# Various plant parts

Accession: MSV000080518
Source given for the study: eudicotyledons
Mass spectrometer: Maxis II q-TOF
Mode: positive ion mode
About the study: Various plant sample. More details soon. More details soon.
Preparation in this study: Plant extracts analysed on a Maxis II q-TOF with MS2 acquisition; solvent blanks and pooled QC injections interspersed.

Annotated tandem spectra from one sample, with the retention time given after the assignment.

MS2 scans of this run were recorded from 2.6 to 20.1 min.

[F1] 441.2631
Dominant (50-100%): 441.2608 [C27H37O5+ precursor] | Major (20-50%): 105.0335 [C7H5O+] 283.2048 [C20H27O+] 301.2152 [C20H29O2+] 423.2489 [C27H35O4+ (loss of H2O)] | Minor (5-20%): 159.1149 [C12H15+] 265.1942 [C20H25+] 319.2174 405.2675 407.2446 422.3408 423.2984 425.2316 [C26H33O5+ (loss of CH4)] 425.2696
Result: Composition C27H37O5+; not identified further. (p = 0.94). Observed at 3.9 min.

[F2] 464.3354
Dominant (50-100%): 429.2990 [C27H41O4+ (loss of H2O + NH3)] 447.3099 [C27H43O5+ (loss of NH3)] | Major (20-50%): 411.2909 [C27H39O3+ (loss of 2 H2O + NH3)] | Minor (5-20%): 383.2666 387.2612 393.2766 [C27H37O2+ (loss of H9NO3)] 401.3065 [C26H41O3+ (loss of CH5NO2)] 411.2597 428.2845 429.2251 430.3003 446.2970 446.3253 [C27H44NO4+ (loss of H2O)] 448.3080 [C26H42NO5+ (loss of CH4)]
Result: Ion C27H46NO5+, likely [M+NH4]+ of C27H42O5; structure open. (p = 0.91). Observed at 4.1 min.
Candidates for C27H42O5 [M+NH4]+, with the chance of each: CC(CCC(=O)O)C1CCC2(C)C3C(=O)CC4C(C)(C)C(O)CCC4(C)C3C(=O)CC12C: 11%; not listed: 89%

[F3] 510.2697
Dominant (50-100%): 433.2212 [C24H33O7+ (loss of C2H7NO2)] | Major (20-50%): 313.1795 [C20H25O3+] | Minor (5-20%): 149.0956 [C10H13O+] 187.1114 [C13H15O+] 229.1577 [C16H21O+] 267.1736 [C19H23O+] 285.1830 [C19H25O2+] 295.1678 331.1879 [C20H27O4+] 373.1985 [C22H29O5+] 434.2255 | Trace (0-5%): 201.1263 [C14H17O+] 225.1253 [C16H17O+] 229.1215 [C15H17O2+]
Result: Ion C26H40NO9+, likely [M+NH4]+ of C26H36O9; structure open. (p = 0.98). Observed at 3.6 min.

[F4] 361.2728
Dominant (50-100%): 343.2601 [C23H35O2+ (loss of H2O)] 361.2693 [C23H37O3+ precursor] | Major (20-50%): 155.1052 [C9H15O2+] 285.2243 325.2492 [C23H33O+ (loss of 2 H2O)] 344.2641 | Minor (5-20%): 95.0841 [C7H11+] 121.1018 135.1197 149.1312 201.1626 [C15H21+] 283.1996 307.2389 [C23H31+ (loss of 3 H2O)] 343.2258
Result: Composition C23H37O3+; not identified further. (p = 0.97). Observed at 3.9 min.

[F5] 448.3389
Dominant (50-100%): 413.3039 [C27H41O3+ (loss of H2O + NH3)] 431.3117 [C27H43O4+ (loss of NH3)] | Major (20-50%): 395.2913 [C27H39O2+ (loss of 2 H2O + NH3)] 413.2669 414.3063 431.2793 448.3423 [C27H46NO4+ precursor] | Minor (5-20%): 193.1183 207.1365 [C13H19O2+] 395.2505 413.3528 414.2668 430.3002 432.3159
Result: Ion C27H46NO4+, likely [M+NH4]+ of C27H42O4; structure open. (p = 0.93). Observed at 4.5 min.

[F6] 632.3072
Dominant (50-100%): 249.1632 [C19H21+] 277.1588 [C20H21O+] 295.1698 [C20H23O2+] 417.2069 [C20H33O9+] | Major (20-50%): 105.0340 [C7H5O+] 211.1122 [C15H15O+] 237.1257 [C17H17O+] 435.2111 [C27H31O5+] 537.2451 [C31H37O8+ (loss of C2H9NO3)] | Minor (5-20%): 225.1264 [C16H17O+] 235.1500 [C18H19+] 239.1388 267.1679 373.2000 [C22H29O5+]
Result: Ion C33H46NO11+, likely [M+NH4]+ of C33H42O11; structure open. (p = 0.96). Observed at 4.0 min.

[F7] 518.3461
Dominant (50-100%): 483.3076 [C30H43O5+ (loss of H2O + NH3)] 501.3199 [C30H45O6+ (loss of NH3)] | Major (20-50%): 465.3056 518.3466 [C30H48NO6+ precursor] | Minor (5-20%): 187.1021 297.2451 447.3037 455.3108 [C29H43O4+ (loss of CH5NO2)] 467.3140 484.2799 484.3197 500.3017 502.2791 502.3233
Result: Composition C30H48NO6+; not identified further. (p = 0.96). Observed at 4.0 min.

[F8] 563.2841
Dominant (50-100%): 95.0843 [C7H11+] 151.0780 175.1124 [C12H15O+] 183.1129 189.1235 313.1783 [C20H25O3+] 373.1974 [C22H29O5+] 509.3252 527.3270 527.3611 529.3039 531.2574 [C29H39O9+ (loss of CH4O)] 547.3705 | Major (20-50%): 487.3099
Result: Composition C30H43O10+; not identified further. This ion alone may not settle the call. (p = 0.97). Observed at 4.4 min.

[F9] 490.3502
Dominant (50-100%): 455.3109 [C29H43O4+ (loss of H2O + NH3)] 473.3264 [C29H45O5+ (loss of NH3)] 490.3458 | Major (20-50%): 437.3047 [C29H41O3+ (loss of 2 H2O + NH3)] 437.3351 472.3152 474.3254 [C28H44NO5+ (loss of CH4)] | Minor (5-20%): 379.2945 [C27H39O+] 397.3100 [C27H41O2+ (loss of C2H7NO3)] 454.3039 454.3354 [C29H44NO3+ (loss of 2 H2O)] 456.2875 471.3076 471.3476
Result: Composition C29H48NO5+; not identified further. (p = 0.99). Observed at 4.4 min.

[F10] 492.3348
Dominant (50-100%): 457.2884 457.3293 475.3051 475.3381 | Major (20-50%): 439.2794 439.3203 [C24H43N2O5+ (loss of CH4NNa)] 474.3222 492.3307 | Minor (5-20%): 415.2839 [C24H40NaO4+ (loss of CH7N3O)] 421.3204 456.3132 458.3398 474.2898 476.3069
Result: Ion C25H47N3NaO5+; neutral C25H47N3O5, RDBE 4; structure open. Observed at 4.3 min.

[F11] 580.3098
Dominant (50-100%): 295.1691 [C20H23O2+] 313.1786 [C20H25O3+] 531.2594 [C29H39O9+ (loss of CH7NO)] | Major (20-50%): 161.0960 [C11H13O+] 267.1745 [C19H23O+] | Minor (5-20%): 197.1319 [C15H17+] 211.1112 [C15H15O+] 225.1628 [C17H21+] 249.1607 [C19H21+] 277.1612 285.1839 [C19H25O2+] 355.1910 [C22H27O4+] 373.1991 [C22H29O5+] 532.2656
Result: Ion C30H46NO10+, likely [M+NH4]+ of C30H42O10; structure open. (p = 0.97). Observed at 4.4 min.

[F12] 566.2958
Dominant (50-100%): 433.2205 [C24H33O7+] | Major (20-50%): 187.1114 [C13H15O+] 313.1794 [C20H25O3+] | Minor (5-20%): 189.1276 [C13H17O+] 201.1264 [C14H17O+] 225.1255 [C16H17O+] 229.1566 [C16H21O+] 257.1530 [C17H21O2+] 267.1709 [C19H23O+] 285.1835 [C19H25O2+] 295.1704 [C20H23O2+] 331.1904 [C20H27O4+] 373.1988 [C22H29O5+] 434.2250
Result: Ion C29H44NO10+, likely [M+NH4]+ of C29H40O10; structure open. (p = 0.97). Observed at 3.7 min.

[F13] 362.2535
Dominant (50-100%): 189.1113 [C9H17O4+] 203.1269 [C10H19O4+] 345.2292 [C18H33O6+ (loss of NH3)] | Major (20-50%): 125.0976 [C8H13O+] 171.1004 [C9H15O3+] 185.1153 [C10H17O3+] | Minor (5-20%): 97.1015 [C7H13+] 139.0723 157.0854 [C8H13O3+] 157.1207 [C9H17O2+] 204.1320 285.2058 [C16H29O4+ (loss of C2H7NO2)] 327.2152 [C18H31O5+ (loss of H2O + NH3)] 346.2331
Result: Composition C18H36NO6+; not identified further. (p = 1.00). Observed at 4.6 min.

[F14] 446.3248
Dominant (50-100%): 411.2877 [C27H39O3+ (loss of H2O + NH3)] 429.3002 [C27H41O4+ (loss of NH3)] | Major (20-50%): 430.3001 446.3215 [C27H44NO4+ precursor] | Minor (5-20%): 191.1067 [C12H15O2+] 279.2330 [C18H31O2+] 297.2444 369.2395 [C24H33O3+ (loss of C3H11NO)] 383.2982 [C26H39O2+ (loss of CH5NO2)] 393.2763 [C27H37O2+ (loss of 2 H2O + NH3)] 412.2855 [C26H38NO3+ (loss of CH6O)] 427.3179 428.2845 | Trace (0-5%): 371.2588 [C24H35O3+ (loss of C3H9NO)]
Result: Ion C27H44NO4+, likely [M+NH4]+ of C27H40O4; structure open. (p = 0.92). Observed at 4.6 min.

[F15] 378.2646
Dominant (50-100%): 283.2074 [C20H27O+ (loss of C2H9NO3)] 301.2147 [C20H29O2+ (loss of C2H7NO2)] 343.2262 [C22H31O3+ (loss of H2O + NH3)] 361.2385 [C22H33O4+ (loss of NH3)] | Major (20-50%): 255.2070 302.2211 | Minor (5-20%): 95.0877 121.0994 225.1626 273.2207 [C19H29O+] 325.2375 [C19H33O4+ (loss of C3H3N)] 360.2529 [C22H34NO3+ (loss of H2O)] 362.2334 [C21H32NO4+ (loss of CH4)] 378.2594 [C22H36NO4+ precursor]
Result: Composition C22H36NO4+; not identified further. (p = 0.99). Observed at 3.8 min.

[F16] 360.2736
Dominant (50-100%): 169.1223 [C10H17O2+] 187.1326 [C10H19O3+] 325.2376 [C19H33O4+ (loss of H2O + NH3)] | Major (20-50%): 123.1178 | Minor (5-20%): 133.1011 [C10H13+] 139.1116 [C9H15O+] 141.1261 [C9H17O+] 151.1113 [C10H15O+] 201.1485 [C11H21O3+] 279.2311 [C18H31O2+ (loss of CH7NO3)] 307.2290 [C19H31O3+ (loss of 2 H2O + NH3)] 326.2377 343.2408 | Trace (0-5%): 137.1333 [C10H17+]
Result: Ion C19H38NO5+, likely [M+NH4]+ of C19H34O5; structure open. (p = 0.97). Observed at 4.7 min.

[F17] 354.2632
Dominant (50-100%): 175.1476 [C13H19+] 301.2139 [C20H29O2+ (loss of 2 H2O + NH3)] 319.2223 [C20H31O3+ (loss of H2O + NH3)] 337.2359 [C20H33O4+ (loss of NH3)] | Major (20-50%): 107.0832 121.1003 135.1171 145.0984 151.1122 [C10H15O+] 155.1054 [C9H15O2+] 159.1167 [C12H15+] 203.1418 277.2155 [C18H29O2+ (loss of C2H7NO2)] 285.2194
Result: Ion C20H36NO4+, likely [M+NH4]+ of C20H32O4; structure open. (p = 0.83). Observed at 4.4 min.

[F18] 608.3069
Dominant (50-100%): 295.1674 [C20H23O2+] 531.2585 [C29H39O9+ (loss of C2H7NO2)] | Major (20-50%): 267.1750 [C19H23O+] 285.1833 [C19H25O2+] 313.1799 [C20H25O3+] | Minor (5-20%): 161.0966 [C11H13O+] 225.1644 [C17H21+] 249.1628 [C19H21+] 253.1583 [C18H21O+] 277.1580 [C20H21O+] 355.1868 [C22H27O4+] 373.1978 [C22H29O5+] 415.2129 532.2616
Result: Ion C31H46NO11+, likely [M+NH4]+ of C31H42O11; structure open. Likely class: Prenol lipids. (p = 0.97). Observed at 4.8 min.

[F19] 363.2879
Dominant (50-100%): 309.2568 [C23H33+ (loss of 3 H2O)] 327.2656 [C23H35O+ (loss of 2 H2O)] | Major (20-50%): 139.1099 [C9H15O+] 155.1046 [C9H15O2+] 159.1170 [C12H15+] 183.1376 [C11H19O2+] 187.1473 [C14H19+] 201.1621 [C15H21+] 203.1800 213.1643 345.2381 345.2801 [C23H37O2+ (loss of H2O)] 363.2876 [C23H39O3+ precursor] | Minor (5-20%): 145.1006 [C11H13+]
Result: Best ion formula, uncertain: C23H39O3+. (p = 0.86). Observed at 4.0 min.
